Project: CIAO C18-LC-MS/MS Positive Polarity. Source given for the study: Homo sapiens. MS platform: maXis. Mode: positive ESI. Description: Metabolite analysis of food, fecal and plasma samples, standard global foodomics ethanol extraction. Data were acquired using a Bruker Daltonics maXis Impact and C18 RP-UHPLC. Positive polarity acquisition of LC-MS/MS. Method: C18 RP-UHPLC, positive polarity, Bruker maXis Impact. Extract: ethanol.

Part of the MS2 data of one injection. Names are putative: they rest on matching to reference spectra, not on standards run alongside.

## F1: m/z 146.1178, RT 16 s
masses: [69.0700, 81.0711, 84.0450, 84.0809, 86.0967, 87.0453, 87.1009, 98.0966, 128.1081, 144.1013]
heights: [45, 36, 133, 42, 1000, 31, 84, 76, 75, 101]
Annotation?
The ion is C7H16NO2+. Likely class: Carboxylic acids and derivatives. Confidence 1.00.
Annotated peaks: 128.1081 C7H14NO+ (loss of H2O); 98.0966 C6H12N+ (loss of CH4O2); 86.0967 C5H12N+ (loss of C2H4O2); 84.0809 C5H10N+ (loss of C2H6O2); 84.0450 C4H6NO+ (loss of C3H10O); 69.0700 C5H9+ (loss of C2H7NO2)

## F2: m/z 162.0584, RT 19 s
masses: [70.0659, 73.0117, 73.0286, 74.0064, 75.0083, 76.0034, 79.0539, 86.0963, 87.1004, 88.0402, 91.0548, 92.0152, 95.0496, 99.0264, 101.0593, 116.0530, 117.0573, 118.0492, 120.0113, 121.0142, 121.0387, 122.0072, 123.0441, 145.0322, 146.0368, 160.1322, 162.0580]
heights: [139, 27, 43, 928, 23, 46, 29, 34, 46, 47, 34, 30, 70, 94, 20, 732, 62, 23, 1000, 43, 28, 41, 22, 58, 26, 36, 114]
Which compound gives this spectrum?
C6H12NO2S+; most likely C6H11NO2S as [M+H]+. No structure assigned. Likely class: Carboxylic acids and derivatives. Confidence 0.98.
Annotated peaks: 162.0580 C6H12NO2S+ precursor; 145.0322 C6H9O2S+ (loss of NH3); 120.0113 C3H6NO2S+ (loss of C3H6); 116.0530 C5H10NS+ (loss of CH2O2); 99.0264 C5H7S+ (loss of CH5NO2); 95.0496 C6H7O+ (loss of H5NOS); 88.0402 C3H6NO2+ (loss of C3H6S); 74.0064 C2H4NS+ (loss of C4H8O2); 73.0286 C3H5O2+ (loss of C3H7NS); 70.0659 C4H8N+ (loss of C2H4O2S)
Ranked candidates for C6H11NO2S [M+H]+: S-allyl-L-cysteine, C=CCSCC(N)C(=O)O: 37%; other: 63%

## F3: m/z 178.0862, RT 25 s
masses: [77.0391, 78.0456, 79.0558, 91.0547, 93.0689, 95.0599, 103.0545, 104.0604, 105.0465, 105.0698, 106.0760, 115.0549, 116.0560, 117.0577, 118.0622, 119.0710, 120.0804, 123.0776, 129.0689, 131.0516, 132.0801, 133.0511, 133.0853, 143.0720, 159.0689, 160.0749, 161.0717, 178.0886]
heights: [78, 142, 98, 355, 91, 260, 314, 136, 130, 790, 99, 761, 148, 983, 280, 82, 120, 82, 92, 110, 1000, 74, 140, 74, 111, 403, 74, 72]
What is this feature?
The ion is C10H12NO2+. Confidence 1.00.
Annotated peaks: 160.0749 C10H10NO+ (loss of H2O); 159.0689 C10H9NO+•; 132.0801 C9H10N+ (loss of CH2O2); 120.0804 C8H10N+ (loss of C2H2O2); 117.0577 C8H7N+•; 115.0549 C9H7+ (loss of CH5NO2); 105.0698 C8H9+ (loss of C2H3NO2); 103.0545 C8H7+ (loss of C2H5NO2); 91.0547 C7H7+ (loss of C3H5NO2); 78.0456 C6H6+•; 77.0391 C6H5+

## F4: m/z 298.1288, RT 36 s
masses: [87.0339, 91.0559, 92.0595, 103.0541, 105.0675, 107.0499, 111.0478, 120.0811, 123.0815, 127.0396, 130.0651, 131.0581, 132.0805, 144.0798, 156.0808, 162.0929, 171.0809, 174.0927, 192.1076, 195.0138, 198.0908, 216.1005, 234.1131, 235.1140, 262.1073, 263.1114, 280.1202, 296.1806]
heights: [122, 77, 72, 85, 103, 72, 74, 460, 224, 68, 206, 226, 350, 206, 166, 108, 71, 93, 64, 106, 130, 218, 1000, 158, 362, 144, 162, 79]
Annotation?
C14H20NO6+; most likely C14H19NO6 as [M+H]+. No structure assigned. Likely class: Carboxylic acids and derivatives. Confidence 0.96.
Annotated peaks: 262.1073 C14H16NO4+ (loss of 2 H2O); 234.1131 C13H16NO3+ (loss of CH2O2 + H2O); 198.0908 C13H12NO+; 171.0809 C12H11O+; 156.0808 C11H10N+; 132.0805 C9H10N+; 130.0651 C9H8N+; 127.0396 C6H7O3+; 120.0811 C8H10N+; 107.0499 C7H7O+; 103.0541 C8H7+
Ranked candidates for C14H19NO6 [M+H]+: O=C(O)C(Cc1ccccc1)NCC1(O)OCC(O)C1O: 28%; O=CC(NC(Cc1ccccc1)C(=O)O)C(O)C(O)CO (in silico): 5%; O=C(O)C(Cc1ccccc1)N=CC(O)C(O)C(O)CO (in silico): 3%; other: 64%

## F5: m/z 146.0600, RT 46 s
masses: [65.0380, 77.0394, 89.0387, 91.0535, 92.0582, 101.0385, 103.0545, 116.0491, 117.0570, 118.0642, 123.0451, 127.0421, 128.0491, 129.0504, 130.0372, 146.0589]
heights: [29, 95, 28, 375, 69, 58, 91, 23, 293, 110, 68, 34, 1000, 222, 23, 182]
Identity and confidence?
The ion is C9H8NO+. Likely class: Isoquinolines and derivatives. Confidence 1.00.
Annotated peaks: 146.0589 C9H8NO+ precursor; 128.0491 C9H6N+ (loss of H2O); 117.0570 C8H7N+•; 103.0545 C8H7+ (loss of HNCO); 101.0385 C8H5+ (loss of CH3NO); 91.0535 C7H7+ (loss of C2HNO); 77.0394 C6H5+ (loss of C3H3NO)

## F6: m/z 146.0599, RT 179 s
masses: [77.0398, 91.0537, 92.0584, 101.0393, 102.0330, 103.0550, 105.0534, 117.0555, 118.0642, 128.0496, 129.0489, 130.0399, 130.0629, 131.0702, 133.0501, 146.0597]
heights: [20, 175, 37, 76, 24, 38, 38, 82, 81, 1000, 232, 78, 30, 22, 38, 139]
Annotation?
The ion is C9H8NO+. Possibly formed in the source. Confidence 0.97.
Annotated peaks: 146.0597 C9H8NO+ precursor; 128.0496 C9H6N+ (loss of H2O); 101.0393 C8H5+ (loss of CH3NO); 91.0537 C7H7+ (loss of C2HNO)

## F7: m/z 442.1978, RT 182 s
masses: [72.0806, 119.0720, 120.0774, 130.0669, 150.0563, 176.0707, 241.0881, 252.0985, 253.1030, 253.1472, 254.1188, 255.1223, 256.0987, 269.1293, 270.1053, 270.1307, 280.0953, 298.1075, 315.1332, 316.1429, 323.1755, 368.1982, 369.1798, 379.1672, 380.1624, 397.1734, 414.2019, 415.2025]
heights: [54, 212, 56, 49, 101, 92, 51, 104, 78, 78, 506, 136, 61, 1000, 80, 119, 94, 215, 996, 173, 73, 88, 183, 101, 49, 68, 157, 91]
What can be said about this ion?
C23H28N3O6+; most likely C23H27N3O6 as [M+H]+. No structure assigned. Likely class: Carboxylic acids and derivatives. Confidence 0.94.
Annotated peaks: 414.2019 C22H28N3O5+ (loss of CO); 323.1755 C20H23N2O2+; 316.1429 C17H20N2O4+•; 298.1075 C17H16NO4+; 269.1293 C16H17N2O2+; 254.1188 C16H16NO2+; 252.0985 C11H14N3O4+; 176.0707 C10H10NO2+; 72.0806 C4H10N+
Ranked candidates for C23H27N3O6 [M+H]+: CC(C)C1NC(=O)C(N)Cc2ccc(O)c(c2)Oc2ccc(cc2)CC(C(=O)O)NC1=O (in silico): 17%; other: 83%

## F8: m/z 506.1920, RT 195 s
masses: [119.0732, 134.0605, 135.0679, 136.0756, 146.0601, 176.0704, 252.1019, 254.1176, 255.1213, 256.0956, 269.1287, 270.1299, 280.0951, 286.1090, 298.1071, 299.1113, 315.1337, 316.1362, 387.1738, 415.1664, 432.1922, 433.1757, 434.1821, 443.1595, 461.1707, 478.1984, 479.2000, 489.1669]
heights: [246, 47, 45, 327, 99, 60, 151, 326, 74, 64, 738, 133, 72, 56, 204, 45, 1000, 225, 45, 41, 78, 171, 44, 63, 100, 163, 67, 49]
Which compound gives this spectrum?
C27H28N3O7+; most likely C27H27N3O7 as [M+H]+. No structure assigned. Likely class: Carboxylic acids and derivatives. Confidence 0.99.
Annotated peaks: 489.1669 C27H25N2O7+ (loss of NH3); 478.1984 C26H28N3O6+ (loss of CO); 461.1707 C26H25N2O6+ (loss of CH3NO); 443.1595 C26H23N2O5+ (loss of CH5NO2); 433.1757 C25H25N2O5+ (loss of C2H3NO2); 432.1922 C25H26N3O4+ (loss of C2H2O3); 415.1664 C25H23N2O4+ (loss of C2H5NO3); 315.1337 C17H19N2O4+; 298.1071 C17H16NO4+; 269.1287 C16H17N2O2+; 254.1176 C16H16NO2+; 252.1019 C16H14NO2+; 176.0704 C10H10NO2+; 146.0601 C9H8NO+; 136.0756 C8H10NO+; 134.0605 C8H8NO+; 119.0732 C8H9N+•
Ranked candidates for C27H27N3O7 [M+H]+: NC1Cc2ccc(O)c(c2)Oc2ccc(cc2)CC(C(=O)O)NC(=O)C(Cc2ccc(O)cc2)NC1=O (in silico): 14%; NC1Cc2ccc(cc2)Oc2cc(ccc2O)CC(C(=O)O)N=C(O)C(Cc2ccc(O)cc2)N=C1O (in silico): 3%; other: 83%

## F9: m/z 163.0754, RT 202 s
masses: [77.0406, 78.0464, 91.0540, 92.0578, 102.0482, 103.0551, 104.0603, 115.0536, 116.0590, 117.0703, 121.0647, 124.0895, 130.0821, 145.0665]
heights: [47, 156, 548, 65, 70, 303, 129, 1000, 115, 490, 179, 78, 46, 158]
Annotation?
The ion is C10H11O2+. Possibly formed in the source. Confidence 1.00.
Annotated peaks: 121.0647 C8H9O+ (loss of C2H2O); 117.0703 C9H9+ (loss of CH2O2); 115.0536 C9H7+ (loss of CH4O2); 103.0551 C8H7+ (loss of C2H4O2); 91.0540 C7H7+ (loss of C3H4O2); 78.0464 C6H6+•

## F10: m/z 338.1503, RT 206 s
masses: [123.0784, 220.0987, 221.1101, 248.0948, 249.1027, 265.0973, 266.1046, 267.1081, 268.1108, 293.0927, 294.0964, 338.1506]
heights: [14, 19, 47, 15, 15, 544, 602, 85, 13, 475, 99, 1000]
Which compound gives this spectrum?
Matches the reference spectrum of Zolpidem carboxylic acid. Formula C19H19N3O3, ion [M+H]+, structure Cc1ccc2nc(-c3ccc(C(=O)O)cc3)c(CC(=O)N(C)C)n2c1. Class: Organoheterocyclic compounds / Azoles.
Annotated peaks: 338.1506 C19H20N3O3+ precursor; 293.0927 C17H13N2O3+ (loss of C2H7N); 266.1046 C16H14N2O2+•; 265.0973 C16H13N2O2+ (loss of C3H7NO); 249.1027 C16H13N2O+ (loss of C3H7NO2)

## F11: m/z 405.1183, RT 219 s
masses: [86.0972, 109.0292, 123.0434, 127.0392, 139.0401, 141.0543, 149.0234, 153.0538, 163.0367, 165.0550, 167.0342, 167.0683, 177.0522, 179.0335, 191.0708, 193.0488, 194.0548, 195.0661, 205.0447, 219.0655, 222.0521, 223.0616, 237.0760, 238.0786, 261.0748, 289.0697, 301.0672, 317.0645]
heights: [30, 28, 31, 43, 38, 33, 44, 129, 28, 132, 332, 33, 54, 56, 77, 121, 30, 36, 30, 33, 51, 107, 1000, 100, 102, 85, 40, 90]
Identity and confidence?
C20H21O9+; most likely C20H20O9 as [M+H]+. No structure assigned. Confidence 0.90.
Annotated peaks: 237.0760 C12H13O5+; 193.0488 C10H9O4+; 191.0708 C11H11O3+; 179.0335 C9H7O4+; 167.0342 C8H7O4+; 165.0550 C9H9O3+; 149.0234 C8H5O3+; 127.0392 C6H7O3+

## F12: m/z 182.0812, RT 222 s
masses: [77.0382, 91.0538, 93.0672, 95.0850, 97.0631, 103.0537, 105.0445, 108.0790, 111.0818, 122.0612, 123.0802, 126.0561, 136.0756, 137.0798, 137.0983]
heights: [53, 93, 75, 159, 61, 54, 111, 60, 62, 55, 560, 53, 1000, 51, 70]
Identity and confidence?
C9H12NO3+; most likely C9H11NO3 as [M+H]+. No structure assigned. Confidence 0.94.
Annotated peaks: 136.0756 C8H10NO+ (loss of CH2O2); 103.0537 C8H7+ (loss of CH5NO3); 95.0850 C7H11+ (loss of C2HNO3); 91.0538 C7H7+ (loss of C2H5NO3); 77.0382 C6H5+

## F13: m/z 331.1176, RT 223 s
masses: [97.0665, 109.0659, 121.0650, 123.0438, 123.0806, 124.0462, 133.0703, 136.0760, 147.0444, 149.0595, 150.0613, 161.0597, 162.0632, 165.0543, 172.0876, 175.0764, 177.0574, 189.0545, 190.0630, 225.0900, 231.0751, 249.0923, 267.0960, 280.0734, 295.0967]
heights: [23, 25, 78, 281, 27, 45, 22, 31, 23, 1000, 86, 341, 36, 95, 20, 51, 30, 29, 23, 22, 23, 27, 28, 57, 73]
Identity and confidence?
C18H19O6+; most likely C18H18O6 as [M+H]+. No structure assigned. Likely class: Furanoid lignans. Confidence 0.94.
Annotated peaks: 295.0967 C18H15O4+ (loss of 2 H2O); 175.0764 C11H11O2+; 165.0543 C9H9O3+; 161.0597 C10H9O2+; 149.0595 C9H9O2+; 121.0650 C8H9O+
Ranked candidates for C18H18O6 [M+H]+: 3,4-bis[(3,4-dihydroxyphenyl)methyl]oxolan-2-one, O=C1OCC(Cc2ccc(O)c(O)c2)C1Cc1ccc(O)c(O)c1: 13%; O=C1OCC(Cc2cc(O)cc(O)c2)C1Cc1cc(O)cc(O)c1 (in silico): 6%; other: 81%

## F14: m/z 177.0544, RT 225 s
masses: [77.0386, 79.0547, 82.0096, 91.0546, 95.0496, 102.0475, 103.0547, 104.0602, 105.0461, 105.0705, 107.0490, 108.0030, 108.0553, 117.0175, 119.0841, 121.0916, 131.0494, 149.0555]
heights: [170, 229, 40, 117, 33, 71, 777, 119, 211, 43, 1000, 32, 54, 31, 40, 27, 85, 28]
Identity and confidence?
C10H9O3+; most likely C10H8O3 as [M+H]+. No structure assigned. Confidence 0.91.
Annotated peaks: 131.0494 C9H7O+ (loss of CH2O2); 107.0490 C7H7O+ (loss of C3H2O2); 105.0705 C8H9+ (loss of C2O3); 103.0547 C8H7+ (loss of C2H2O3); 91.0546 C7H7+ (loss of C3H2O3); 79.0547 C6H7+ (loss of C4H2O3); 77.0386 C6H5+

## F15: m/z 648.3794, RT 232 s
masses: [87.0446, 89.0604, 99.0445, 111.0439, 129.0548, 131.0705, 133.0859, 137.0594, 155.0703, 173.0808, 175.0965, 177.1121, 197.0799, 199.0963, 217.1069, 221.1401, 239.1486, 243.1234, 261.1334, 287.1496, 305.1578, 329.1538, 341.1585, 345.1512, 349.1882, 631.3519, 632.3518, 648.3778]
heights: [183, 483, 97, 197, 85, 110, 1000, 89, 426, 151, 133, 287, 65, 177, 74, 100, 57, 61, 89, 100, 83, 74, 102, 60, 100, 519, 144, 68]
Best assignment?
C28H58NO15+; most likely C28H54O15 as [M+NH4]+. No structure assigned. Confidence 0.92.
Annotated peaks: 648.3778 C28H58NO15+ precursor; 349.1882 C19H27NO5+•; 329.1538 C23H21O2+; 287.1496 C14H23O6+; 261.1334 C12H21O6+; 243.1234 C12H19O5+; 239.1486 C10H23O6+; 217.1069 C10H17O5+; 199.0963 C10H15O4+; 177.1121 C8H17O4+; 175.0965 C8H15O4+; 173.0808 C8H13O4+; 155.0703 C8H11O3+; 137.0594 C8H9O2+; 133.0859 C6H13O3+; 131.0705 C6H11O3+; 129.0548 C6H9O3+; 111.0439 C6H7O2+; 99.0445 C5H7O2+; 89.0604 C4H9O2+; 87.0446 C4H7O2+
Ranked candidates for C28H54O15 [M+NH4]+: OCCOCCOCCOCCOCCOCCOC1COC2C(OCCOCCOCCOCCOCCO)COC12 (in silico): 8%; O=C(O)CCCCC(=O)OCCOCCOCCOCCOCCOCCOCCOCCOCCOCCOCCO: 5%; other: 87%

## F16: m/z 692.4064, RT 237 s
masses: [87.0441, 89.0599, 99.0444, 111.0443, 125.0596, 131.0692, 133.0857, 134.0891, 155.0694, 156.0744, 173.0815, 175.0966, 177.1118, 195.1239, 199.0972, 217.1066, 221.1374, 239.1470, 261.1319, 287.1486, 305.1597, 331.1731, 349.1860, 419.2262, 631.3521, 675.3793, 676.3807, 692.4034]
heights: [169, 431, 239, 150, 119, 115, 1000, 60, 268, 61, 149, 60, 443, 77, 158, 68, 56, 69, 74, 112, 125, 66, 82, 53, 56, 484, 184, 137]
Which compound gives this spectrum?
C30H62NO16+; most likely C30H58O16 as [M+NH4]+. No structure assigned. Confidence 0.91.
Annotated peaks: 692.4034 C30H62NO16+ precursor; 675.3793 C30H59O16+ (loss of NH3); 349.1860 C16H29O8+; 305.1597 C14H25O7+; 287.1486 C14H23O6+; 217.1066 C10H17O5+; 199.0972 C10H15O4+; 195.1239 C8H19O5+; 177.1118 C8H17O4+; 175.0966 C8H15O4+; 173.0815 C8H13O4+; 155.0694 C8H11O3+; 133.0857 C6H13O3+; 125.0596 C7H9O2+; 111.0443 C6H7O2+; 99.0444 C5H7O2+; 89.0599 C4H9O2+; 87.0441 C4H7O2+
Ranked candidates for C30H58O16 [M+NH4]+: OCCOCCOCCOCCOCCOCCOC1COC2C(OCCOCCOCCOCCOCCOCCO)COC12 (in silico): 8%; O=C(O)CCCCC(=O)OCCOCCOCCOCCOCCOCCOCCOCCOCCOCCOCCOCCO: 4%; O=C(CCCCC(=O)OCCOCCOCCOCCOCCOCCO)OCCOCCOCCOCCOCCOCCO (in silico): 3%; other: 85%

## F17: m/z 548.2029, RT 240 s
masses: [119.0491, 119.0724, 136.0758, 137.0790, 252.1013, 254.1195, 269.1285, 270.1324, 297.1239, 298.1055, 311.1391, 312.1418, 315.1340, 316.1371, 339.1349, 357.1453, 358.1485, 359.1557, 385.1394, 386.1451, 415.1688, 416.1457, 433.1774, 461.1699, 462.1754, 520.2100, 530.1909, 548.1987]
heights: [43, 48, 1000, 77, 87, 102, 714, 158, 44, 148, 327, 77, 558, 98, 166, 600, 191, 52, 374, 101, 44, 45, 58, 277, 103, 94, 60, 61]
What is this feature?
C29H30N3O8+; most likely C29H29N3O8 as [M+H]+. No structure assigned. Likely class: Carboxylic acids and derivatives. Confidence 0.93.
Annotated peaks: 548.1987 C29H30N3O8+ precursor; 461.1699 C26H25N2O6+ (loss of C3H5NO2); 433.1774 C25H25N2O5+; 416.1457 C20H22N3O7+; 385.1394 C20H21N2O6+; 359.1557 C26H19N2+; 357.1453 C19H21N2O5+; 339.1349 C19H19N2O4+; 315.1340 C17H19N2O4+; 311.1391 C18H19N2O3+; 298.1055 C14H18O7+•; 297.1239 C17H17N2O3+; 269.1285 C16H17N2O2+; 252.1013 C16H14NO2+; 136.0758 C8H10NO+; 119.0491 C8H7O+
Ranked candidates for C29H29N3O8 [M+H]+: CC(=O)NC1Cc2ccc(cc2)Oc2cc(ccc2O)CC(C(=O)O)N=C(O)C(Cc2ccc(O)cc2)N=C1O: 18%; CC(=O)NC1Cc2cccc(c2)Oc2cc(ccc2O)CC(C(=O)O)NC(=O)C(Cc2ccc(O)cc2)NC1=O: 15%; other: 67%

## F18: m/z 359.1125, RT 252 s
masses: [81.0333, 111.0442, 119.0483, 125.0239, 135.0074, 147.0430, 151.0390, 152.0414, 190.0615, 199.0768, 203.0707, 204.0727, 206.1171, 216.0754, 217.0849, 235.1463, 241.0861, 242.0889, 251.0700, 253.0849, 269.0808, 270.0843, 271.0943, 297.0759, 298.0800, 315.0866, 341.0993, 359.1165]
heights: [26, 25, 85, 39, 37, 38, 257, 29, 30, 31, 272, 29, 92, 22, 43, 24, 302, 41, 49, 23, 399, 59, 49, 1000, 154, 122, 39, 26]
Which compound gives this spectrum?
C19H19O7+; most likely C19H18O7 as [M+H]+. No structure assigned. Confidence 0.91.
Annotated peaks: 359.1165 C19H19O7+ precursor; 315.0866 C17H15O6+ (loss of C2H4O); 297.0759 C17H13O5+ (loss of C2H6O2); 269.0808 C16H13O4+ (loss of C3H6O3); 251.0700 C16H11O3+; 241.0861 C15H13O3+; 203.0707 C12H11O3+; 151.0390 C8H7O3+; 119.0483 C8H7O+

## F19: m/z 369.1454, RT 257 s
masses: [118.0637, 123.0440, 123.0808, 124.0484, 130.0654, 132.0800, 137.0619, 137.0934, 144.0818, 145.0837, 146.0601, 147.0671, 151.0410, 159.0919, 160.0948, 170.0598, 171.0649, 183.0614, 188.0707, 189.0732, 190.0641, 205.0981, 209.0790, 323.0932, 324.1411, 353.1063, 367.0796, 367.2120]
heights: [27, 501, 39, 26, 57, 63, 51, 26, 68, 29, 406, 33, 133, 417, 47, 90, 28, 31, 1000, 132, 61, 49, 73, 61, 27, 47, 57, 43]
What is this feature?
C20H21N2O5+; most likely C20H20N2O5 as [M+H]+. No structure assigned. Likely class: Carboxylic acids and derivatives. Confidence 0.96.
Annotated peaks: 205.0981 C11H13N2O2+; 188.0707 C11H10NO2+; 170.0598 C11H8NO+; 159.0919 C10H11N2+; 146.0601 C9H8NO+; 144.0818 C10H10N+; 132.0800 C9H10N+; 130.0654 C9H8N+
Ranked candidates for C20H20N2O5 [M+H]+: O=C(CCc1ccc(O)c(O)c1)NC(Cc1c[nH]c2ccccc12)C(=O)O (in silico): 20%; other: 80%

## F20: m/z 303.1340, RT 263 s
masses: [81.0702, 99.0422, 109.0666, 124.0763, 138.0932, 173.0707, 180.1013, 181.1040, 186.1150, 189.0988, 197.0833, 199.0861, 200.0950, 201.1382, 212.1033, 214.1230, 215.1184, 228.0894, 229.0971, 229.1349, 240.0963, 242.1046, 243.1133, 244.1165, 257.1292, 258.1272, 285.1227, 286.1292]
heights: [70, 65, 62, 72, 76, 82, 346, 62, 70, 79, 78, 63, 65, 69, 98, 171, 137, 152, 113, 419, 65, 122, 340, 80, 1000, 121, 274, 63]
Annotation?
C16H19N2O4+; most likely C16H18N2O4 as [M+H]+. No structure assigned. Confidence 0.94.
Annotated peaks: 285.1227 C16H17N2O3+ (loss of H2O); 257.1292 C15H17N2O2+ (loss of CH2O2); 243.1133 C14H15N2O2+ (loss of C2H4O2); 242.1046 C14H14N2O2+•; 229.0971 C13H13N2O2+ (loss of C3H6O2); 228.0894 C13H12N2O2+•; 215.1184 C13H15N2O+ (loss of C3H4O3); 214.1230 C14H16NO+ (loss of C2H3NO3); 201.1382 C13H17N2+; 199.0861 C12H11N2O+; 180.1013 C10H14NO2+; 173.0707 C10H9N2O+; 124.0763 C7H10NO+; 81.0702 C6H9+

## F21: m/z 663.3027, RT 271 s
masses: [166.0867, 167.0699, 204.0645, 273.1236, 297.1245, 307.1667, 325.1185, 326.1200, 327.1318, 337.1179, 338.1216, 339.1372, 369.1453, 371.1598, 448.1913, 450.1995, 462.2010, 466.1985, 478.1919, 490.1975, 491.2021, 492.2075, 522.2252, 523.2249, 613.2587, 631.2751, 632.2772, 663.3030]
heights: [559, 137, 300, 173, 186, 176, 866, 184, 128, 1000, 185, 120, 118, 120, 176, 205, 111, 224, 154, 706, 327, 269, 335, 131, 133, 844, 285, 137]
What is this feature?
C35H43N4O9+; most likely C35H42N4O9 as [M+H]+. No structure assigned. Likely class: Tetrapyrroles and derivatives. Confidence 0.96.
Annotated peaks: 663.3030 C35H43N4O9+ precursor; 631.2751 C34H39N4O8+ (loss of CH4O); 490.1975 C27H28N3O6+; 466.1985 C25H28N3O6+; 462.2010 C23H30N2O8+•; 371.1598 C20H23N2O5+; 369.1453 C20H21N2O5+; 339.1372 C22H17N3O+•; 337.1179 C19H17N2O4+; 327.1318 C15H21NO7+•; 325.1185 C18H17N2O4+; 297.1245 C17H17N2O3+; 273.1236 C15H17N2O3+; 204.0645 C9H8N4O2+•; 167.0699 C9H11O3+; 166.0867 C9H12NO2+
Ranked candidates for C35H42N4O9 [M+H]+: COC(=O)C1C(=O)c2c([nH]c(Cc3[nH]c(C=O)c(C)c3CCO)c2C)C1c1[nH]c(CC2NC(=O)C(CCO)=C2C)c(C)c1CCC(=O)O (in silico): 22%; other: 78%

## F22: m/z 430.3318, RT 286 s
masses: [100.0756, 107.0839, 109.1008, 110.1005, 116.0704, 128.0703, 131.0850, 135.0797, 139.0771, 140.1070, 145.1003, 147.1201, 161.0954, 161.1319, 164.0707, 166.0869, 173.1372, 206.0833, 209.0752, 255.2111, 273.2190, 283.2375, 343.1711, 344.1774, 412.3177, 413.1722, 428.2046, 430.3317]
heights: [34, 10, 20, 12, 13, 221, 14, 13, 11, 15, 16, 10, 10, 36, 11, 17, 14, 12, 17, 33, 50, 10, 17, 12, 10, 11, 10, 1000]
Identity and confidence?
The ion is C27H44NO3+. Confidence 0.96.
Annotated peaks: 430.3317 C27H44NO3+ precursor; 255.2111 C19H27+; 166.0869 C9H12NO2+; 164.0707 C9H10NO2+; 161.1319 C12H17+; 161.0954 C11H13O+; 145.1003 C11H13+; 140.1070 C8H14NO+; 135.0797 C9H11O+; 131.0850 C10H11+; 128.0703 C6H10NO2+; 116.0704 C5H10NO2+; 109.1008 C8H13+; 100.0756 C5H10NO+
